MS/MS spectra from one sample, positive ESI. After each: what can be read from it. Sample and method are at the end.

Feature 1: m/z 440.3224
85.029 / 31; 97.065 / 186 [C6H9O+]; 115.075 / 999 [C6H11O2+]; 117.091 / 240 [C6H13O2+]; 173.117 / 40 [C9H17O3+]; 175.133 / 90 [C9H19O3+]; 404.213 / 24
Result: Ion C21H46NO8+, likely [M+NH4]+ of C21H42O8; structure open. Retention 214 s.
Candidates for C21H42O8 [M+NH4]+, with the chance of each: CC(O)COC(C)COC(C)COC(C)COC(C)COC(C)COCC1CO1 (in silico) 0.13; other 0.87

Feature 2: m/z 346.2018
85.028 / 139 [C4H5O2+]; 130.159 / 67 [C8H20N+]; 131.163 / 34; 173.165 / 330; 174.168 / 330; 178.086 / 999 [C10H12NO2+]; 346.201 / 900 [precursor]
Result: Ion formula C20H28NO4+; adduct and structure open. This ion alone may not settle the call. Retention 212 s.

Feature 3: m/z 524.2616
81.070 / 26; 104.107 / 75 [C5H14NO+]; 111.044 / 80 [C6H7O2+]; 121.101 / 21; 125.059 / 21; 133.101 / 20; 135.116 / 37; 137.060 / 413 [C8H9O2+]; 137.133 / 26; 147.117 / 40 [C11H15+]; 149.096 / 24; 149.132 / 24; 161.096 / 28; 161.132 / 21; 163.111 / 30; 175.111 / 34; 179.106 / 31; 184.073 / 27; 193.122 / 21; 203.180 / 70 [C15H23+]; 213.163 / 32; 221.190 / 28; 231.174 / 144 [C16H23O+]; 241.158 / 26; 249.185 / 150 [C16H25O2+]; 277.180 / 999 [C17H25O3+]; 295.190 / 231 [C17H27O4+]; 320.222 / 89 [C19H30NO3+]; 351.216 / 477 [C20H31O5+]; 383.242 / 79 [C21H35O6+]; 431.182 / 382 [C20H32O8P+ (loss of C3H11NO2)]; 474.225 / 92 [C22H37NO8P+ (loss of CH6O2)]; 492.235 / 149 [C22H39NO9P+ (loss of CH4O)]; 524.260 / 46 [precursor]
Result: Ion C23H43NO10P+, likely [M+H]+ of C23H42NO10P; structure open. This ion alone may not settle the call. Retention 222 s.

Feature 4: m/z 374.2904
81.070 / 63 [C6H9+]; 83.086 / 45 [C6H11+]; 85.028 / 856 [C4H5O2+]; 93.070 / 20; 95.086 / 63 [C7H11+]; 97.101 / 91 [C7H13+]; 103.039 / 62 [C4H7O3+]; 107.086 / 51 [C8H11+]; 109.101 / 20; 111.081 / 32; 111.117 / 34; 121.101 / 67 [C9H13+]; 125.096 / 20; 135.117 / 42 [C10H15+]; 144.102 / 48 [C7H14NO2+]; 153.164 / 21; 169.158 / 19; 177.164 / 255 [C13H21+]; 195.174 / 184 [C13H23O+]; 213.185 / 100 [C13H25O2+]; 297.206 / 65 [C17H29O4+ (loss of C3H11NO)]; 374.290 / 999 [precursor]
Result: Level 3: CAR 13:0;O | C20H39NO5 | [M+H]+. Retention 219 s.

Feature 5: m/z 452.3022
79.054 / 53 [C6H7+]; 81.070 / 70 [C6H9+]; 85.028 / 462 [C4H5O2+]; 91.054 / 104 [C7H7+]; 93.070 / 100 [C7H9+]; 95.049 / 44 [C6H7O+]; 95.085 / 70 [C7H11+]; 105.070 / 73 [C8H9+]; 107.085 / 70 [C8H11+]; 111.081 / 38 [C7H11O+]; 117.070 / 82 [C9H9+]; 121.101 / 74 [C9H13+]; 123.080 / 62 [C8H11O+]; 127.039 / 60 [C6H7O3+]; 131.086 / 82 [C10H11+]; 133.101 / 40 [C10H13+]; 135.118 / 37 [C10H15+]; 143.086 / 38 [C11H11+]; 144.102 / 121 [C7H14NO2+]; 145.101 / 64 [C11H13+]; 147.116 / 39 [C11H15+]; 149.096 / 48 [C10H13O+]; 153.055 / 53 [C8H9O3+]; 153.091 / 40 [C9H13O2+]; 155.107 / 74 [C9H15O2+]; 171.117 / 45 [C13H15+]; 177.088 / 85; 178.090 / 37; 185.081 / 58 [C9H13O4+]; 207.099 / 58; 208.101 / 86; 274.792 / 39; 324.156 / 56 [C17H24O6+•]; 326.366 / 37; 434.291 / 47 [C25H40NO5+ (loss of H2O)]; 452.302 / 999 [precursor]
Result: Level 3: CAR 18:4;O2 | C25H41NO6 | [M+H]+. Retention 219 s.

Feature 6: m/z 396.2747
81.070 / 48 [C6H9+]; 85.029 / 395 [C4H5O2+]; 93.070 / 56 [C7H9+]; 95.086 / 81 [C7H11+]; 97.065 / 32 [C6H9O+]; 105.070 / 40 [C8H9+]; 107.085 / 75 [C8H11+]; 109.101 / 62 [C8H13+]; 111.081 / 24 [C7H11O+]; 119.085 / 87 [C9H11+]; 121.101 / 29 [C9H13+]; 123.080 / 56 [C8H11O+]; 123.117 / 31 [C9H15+]; 125.096 / 21 [C8H13O+]; 133.101 / 73 [C10H13+]; 135.117 / 30 [C10H15+]; 137.096 / 49 [C9H13O+]; 143.086 / 22 [C11H11+]; 144.101 / 55 [C7H14NO2+]; 147.117 / 57 [C11H15+]; 149.132 / 72 [C11H17+]; 151.112 / 27 [C10H15O+]; 157.101 / 23 [C12H13+]; 159.116 / 29 [C12H15+]; 161.096 / 21 [C11H13O+]; 161.132 / 51 [C12H17+]; 175.148 / 48 [C13H19+]; 189.164 / 98 [C14H21+]; 199.148 / 56 [C15H19+]; 217.159 / 72 [C15H21O+]; 235.169 / 88 [C15H23O2+]; 336.196 / 325; 337.201 / 78; 354.207 / 65; 364.249 / 28 [C21H34NO4+ (loss of CH4O)]; 396.274 / 999 [precursor]
Result: [M+H]+ of CAR 15:3;O, C22H37NO5 (rule-based lipid annotation). Retention 219 s.

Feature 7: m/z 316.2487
81.070 / 34; 85.028 / 999 [C4H5O2+]; 99.044 / 25; 137.132 / 33; 144.102 / 27; 257.175 / 166 [C14H25O4+ (loss of C3H9N)]; 316.248 / 662 [precursor]
Result: Level 3: CAR 10:0 | C17H33NO4 | [M+H]+. Retention 222 s.

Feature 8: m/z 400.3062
81.070 / 55 [C6H9+]; 83.086 / 38 [C6H11+]; 85.028 / 758 [C4H5O2+]; 93.070 / 25; 95.086 / 51 [C7H11+]; 97.065 / 21; 97.101 / 36 [C7H13+]; 105.070 / 23; 107.085 / 25; 109.101 / 139 [C8H13+]; 111.117 / 17; 121.101 / 21; 123.117 / 150 [C9H15+]; 133.101 / 15; 135.116 / 17; 137.132 / 22; 139.111 / 19; 144.102 / 48 [C7H14NO2+]; 147.117 / 31 [C11H15+]; 153.127 / 31 [C10H17O+]; 155.106 / 23; 161.132 / 17; 163.148 / 17; 165.127 / 50 [C11H17O+]; 171.065 / 42 [C8H11O4+]; 203.180 / 58 [C15H23+]; 221.190 / 25; 226.217 / 17; 241.143 / 29; 255.159 / 65 [C14H23O4+]; 267.159 / 67; 307.190 / 16; 323.220 / 29; 382.295 / 241 [C22H40NO4+ (loss of H2O)]; 400.305 / 999 [precursor]
Result: acylcarnitine; CAR 15:1;O; C22H41NO5; [M+H]+. Only the carbons, unsaturation and extra oxygens of the chain are known. Retention 215 s.

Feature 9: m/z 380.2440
79.054 / 117 [C6H7+]; 81.070 / 59 [C6H9+]; 85.028 / 430 [C4H5O2+]; 91.054 / 110 [C7H7+]; 93.070 / 86 [C7H9+]; 95.085 / 63 [C7H11+]; 97.065 / 25 [C6H9O+]; 105.070 / 46 [C8H9+]; 107.086 / 75 [C8H11+]; 113.060 / 16; 113.096 / 16; 117.070 / 235 [C9H9+]; 119.086 / 24 [C9H11+]; 121.065 / 17; 121.101 / 24 [C9H13+]; 123.080 / 25 [C8H11O+]; 131.085 / 131 [C10H11+]; 133.101 / 87 [C10H13+]; 135.080 / 36 [C9H11O+]; 144.102 / 75 [C7H14NO2+]; 145.101 / 17; 149.132 / 26 [C11H17+]; 153.091 / 17; 155.107 / 46 [C9H15O2+]; 157.101 / 15; 159.117 / 152 [C12H15+]; 173.045 / 32 [C7H9O5+]; 173.132 / 41 [C13H17+]; 177.127 / 41 [C12H17O+]; 201.126 / 23 [C14H17O+]; 232.094 / 29; 232.118 / 562 [C10H18NO5+]; 285.150 / 22; 303.159 / 15; 321.171 / 19; 380.243 / 999 [precursor]
Result: Level 3: CAR 14:4;O | C21H33NO5 | [M+H]+. The places of the oxygens and of any double bond are not determined. Retention 216 s.

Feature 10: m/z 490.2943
85.028 / 54 [C4H5O2+]; 86.096 / 93 [C5H12N+]; 104.107 / 999 [C5H14NO+]; 125.000 / 31; 184.073 / 141 [C5H15NO4P+]; 258.110 / 61 [C8H21NO6P+]; 472.283 / 183 [C24H43NO6P+ (loss of H2O)]; 490.301 / 47
Result: Ion C24H45NO7P+, likely [M+H]+ of C24H44NO7P; structure open. Retention 218 s.

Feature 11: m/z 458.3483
81.070 / 45 [C6H9+]; 85.028 / 579 [C4H5O2+]; 85.064 / 15; 91.054 / 18; 93.070 / 47 [C7H9+]; 95.086 / 72 [C7H11+]; 97.065 / 30 [C6H9O+]; 99.044 / 140 [C5H7O2+]; 107.085 / 64 [C8H11+]; 109.101 / 51 [C8H13+]; 119.085 / 18; 121.101 / 57 [C9H13+]; 123.080 / 23 [C8H11O+]; 127.112 / 65 [C8H15O+]; 133.101 / 32 [C10H13+]; 135.117 / 37 [C10H15+]; 144.102 / 71 [C7H14NO2+]; 145.102 / 24 [C11H13+]; 149.096 / 33 [C10H13O+]; 149.132 / 28 [C11H17+]; 155.106 / 27 [C9H15O2+]; 157.050 / 55 [C7H9O4+]; 163.112 / 38 [C11H15O+]; 195.032 / 20; 203.142 / 17; 205.195 / 42 [C15H25+]; 219.211 / 52 [C16H27+]; 229.194 / 23; 247.205 / 53 [C17H27O+]; 349.238 / 67; 381.268 / 21; 436.733 / 17; 440.338 / 103 [C25H46NO5+ (loss of H2O)]; 458.348 / 999 [precursor]
Result: Fragments are those of a acylcarnitine. Mass fits CAR 18:1;O2, C25H47NO6, as [M+H]+. Retention 224 s.

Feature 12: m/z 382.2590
79.054 / 53 [C6H7+]; 81.070 / 100 [C6H9+]; 83.049 / 10 [C5H7O+]; 85.028 / 193 [C4H5O2+]; 85.065 / 10 [C5H9O+]; 91.054 / 115 [C7H7+]; 93.070 / 84 [C7H9+]; 95.049 / 8 [C6H7O+]; 95.085 / 146 [C7H11+]; 97.065 / 19 [C6H9O+]; 99.080 / 9 [C6H11O+]; 105.070 / 94 [C8H9+]; 107.085 / 47 [C8H11+]; 109.065 / 10 [C7H9O+]; 109.101 / 33 [C8H13+]; 111.044 / 20 [C6H7O2+]; 111.081 / 10 [C7H11O+]; 117.070 / 8; 119.085 / 191 [C9H11+]; 121.101 / 30 [C9H13+]; 123.080 / 9 [C8H11O+]; 129.054 / 31 [C6H9O3+]; 133.101 / 97 [C10H13+]; 135.117 / 64 [C10H15+]; 137.132 / 8; 144.102 / 48 [C7H14NO2+]; 145.050 / 14 [C6H9O4+]; 161.132 / 207 [C12H17+]; 175.148 / 10 [C13H19+]; 179.143 / 33 [C12H19O+]; 203.143 / 9 [C14H19O+]; 213.076 / 131 [C10H13O5+]; 221.154 / 9 [C14H21O2+]; 239.091 / 12 [C12H15O5+]; 323.185 / 7; 382.259 / 999 [precursor]
Result: acylcarnitine; CAR 14:3;O; C21H35NO5; [M+H]+. Retention 222 s.

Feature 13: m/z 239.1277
93.070 / 23; 95.049 / 22; 105.033 / 999 [C7H5O+]; 107.085 / 53 [C8H11+]; 133.101 / 72 [C10H13+]; 135.117 / 58 [C10H15+]; 161.096 / 87 [C11H13O+ (loss of C2H6O3)]; 163.075 / 941 [C10H11O2+ (loss of C3H8O2)]; 179.106 / 294 [C11H15O2+ (loss of C2H4O2)]; 239.127 / 36 [precursor]
Result: Ion C13H19O4+, likely [M+H]+ of C13H18O4; structure open. Retention 214 s.

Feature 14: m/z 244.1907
81.070 / 74 [C6H9+]; 83.086 / 64 [C6H11+]; 93.070 / 27; 95.085 / 55 [C7H11+]; 97.065 / 22; 97.101 / 42 [C7H13+]; 107.085 / 53 [C8H11+]; 111.080 / 24; 121.101 / 45 [C9H13+]; 124.112 / 20; 163.148 / 147 [C12H19+ (loss of CH7NO3)]; 173.132 / 41 [C13H17+ (loss of H9NO3)]; 180.175 / 280 [C12H22N+ (loss of CH2O2 + H2O)]; 181.159 / 56 [C12H21O+ (loss of CH5NO2)]; 198.185 / 53 [C12H24NO+ (loss of CH2O2)]; 208.169 / 56 [C13H22NO+ (loss of 2 H2O)]; 226.180 / 999 [C13H24NO2+ (loss of H2O)]; 227.164 / 21
Result: Ion C13H26NO3+, likely [M+H]+ of C13H25NO3; structure open. Likely class: Fatty Acyls. Retention 216 s.
Candidates for C13H25NO3 [M+H]+, with the chance of each: 13-amino-13-oxotridecanoic acid, NC(=O)CCCCCCCCCCCC(=O)O (in silico) 0.21; other 0.79

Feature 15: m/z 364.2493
79.054 / 123 [C6H7+]; 81.070 / 42 [C6H9+]; 85.028 / 999 [C4H5O2+]; 91.054 / 40; 93.070 / 66 [C7H9+]; 95.049 / 23; 95.085 / 54 [C7H11+]; 105.070 / 81 [C8H9+]; 107.085 / 283 [C8H11+]; 109.064 / 29; 109.101 / 34; 117.069 / 22; 119.086 / 104 [C9H11+]; 121.101 / 53 [C9H13+]; 133.101 / 50 [C10H13+]; 137.060 / 24; 144.102 / 34; 147.117 / 23; 157.050 / 37; 157.101 / 21; 159.117 / 31; 161.096 / 22; 161.133 / 101 [C12H17+]; 175.148 / 48 [C13H19+]; 203.143 / 28; 287.148 / 31; 305.174 / 21; 332.223 / 31; 364.249 / 650 [precursor]
Result: [M+H]+ of CAR 14:4, C21H33NO4 (rule-based lipid annotation). Retention 225 s.

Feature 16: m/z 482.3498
79.054 / 47 [C6H7+]; 81.070 / 85 [C6H9+]; 85.028 / 365 [C4H5O2+]; 86.096 / 22 [C5H12N+]; 91.054 / 37 [C7H7+]; 93.070 / 65 [C7H9+]; 95.049 / 19 [C6H7O+]; 95.085 / 116 [C7H11+]; 97.065 / 22 [C6H9O+]; 100.113 / 14; 104.107 / 129 [C5H14NO+]; 105.070 / 39 [C8H9+]; 107.085 / 46 [C8H11+]; 109.101 / 56 [C8H13+]; 119.085 / 50 [C9H11+]; 121.101 / 68 [C9H13+]; 123.117 / 18 [C9H15+]; 131.086 / 32 [C10H11+]; 133.101 / 49 [C10H13+]; 135.117 / 29 [C10H15+]; 144.102 / 69 [C7H14NO2+]; 145.101 / 26 [C11H13+]; 146.117 / 18 [C7H16NO2+]; 147.117 / 36 [C11H15+]; 149.096 / 18 [C10H13O+]; 155.106 / 33 [C9H15O2+]; 157.050 / 29 [C7H9O4+]; 159.117 / 16 [C12H15+]; 173.132 / 23 [C13H17+]; 175.148 / 23 [C13H19+]; 181.957 / 13; 184.074 / 77 [C9H12O4+•]; 187.149 / 14; 314.281 / 14; 464.327 / 18; 482.347 / 999 [precursor]
Result: acylcarnitine; CAR 20:3;O2; C27H47NO6; [M+H]+. The places of the oxygens and of any double bond are not determined. Retention 221 s.

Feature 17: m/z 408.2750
79.054 / 88 [C6H7+]; 81.070 / 42 [C6H9+]; 85.028 / 516 [C4H5O2+]; 91.054 / 59 [C7H7+]; 93.070 / 94 [C7H9+]; 95.049 / 16; 95.086 / 54 [C7H11+]; 105.070 / 66 [C8H9+]; 107.085 / 37 [C8H11+]; 109.101 / 21 [C8H13+]; 117.070 / 71 [C9H9+]; 119.086 / 68 [C9H11+]; 121.065 / 16; 121.101 / 57 [C9H13+]; 131.085 / 88 [C10H11+]; 133.101 / 54 [C10H13+]; 141.070 / 12; 143.085 / 14; 144.102 / 71 [C7H14NO2+]; 145.101 / 104 [C11H13+]; 147.117 / 18; 157.049 / 18; 159.117 / 37 [C12H15+]; 169.101 / 29 [C13H13+]; 185.132 / 29 [C14H17+]; 187.112 / 12; 187.148 / 126 [C14H19+]; 201.163 / 15; 203.115 / 17; 211.148 / 29 [C16H19+]; 229.158 / 23 [C16H21O+]; 247.169 / 15; 331.190 / 13; 349.198 / 15; 390.266 / 34 [C23H36NO4+ (loss of H2O)]; 408.274 / 999 [precursor]
Result: acylcarnitine; CAR 16:4;O; C23H37NO5; [M+H]+. Retention 220 s.

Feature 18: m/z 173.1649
100.076 / 56 [C5H10NO+ (loss of C4H11N)]; 117.102 / 200 [C5H13N2O+ (loss of C4H8)]; 130.159 / 999 [C8H20N+ (loss of HNCO)]; 156.138 / 151 [C9H18NO+ (loss of NH3)]; 173.165 / 986 [precursor]
Result: Ion formula C9H21N2O+; adduct and structure open. Retention 212 s.

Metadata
Species: Tunicata
MS platform: Q Exactive
Preparation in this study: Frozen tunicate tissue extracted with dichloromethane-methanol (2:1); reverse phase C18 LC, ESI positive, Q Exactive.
Sample metadata: material: tunicate tissue; strain: Didemnum sp 006 RSA SPN Brightorangecrust; extract: dichloromethane-methanol (2:1); method: C18 reverse phase, ESI positive, Q Exactive
Study: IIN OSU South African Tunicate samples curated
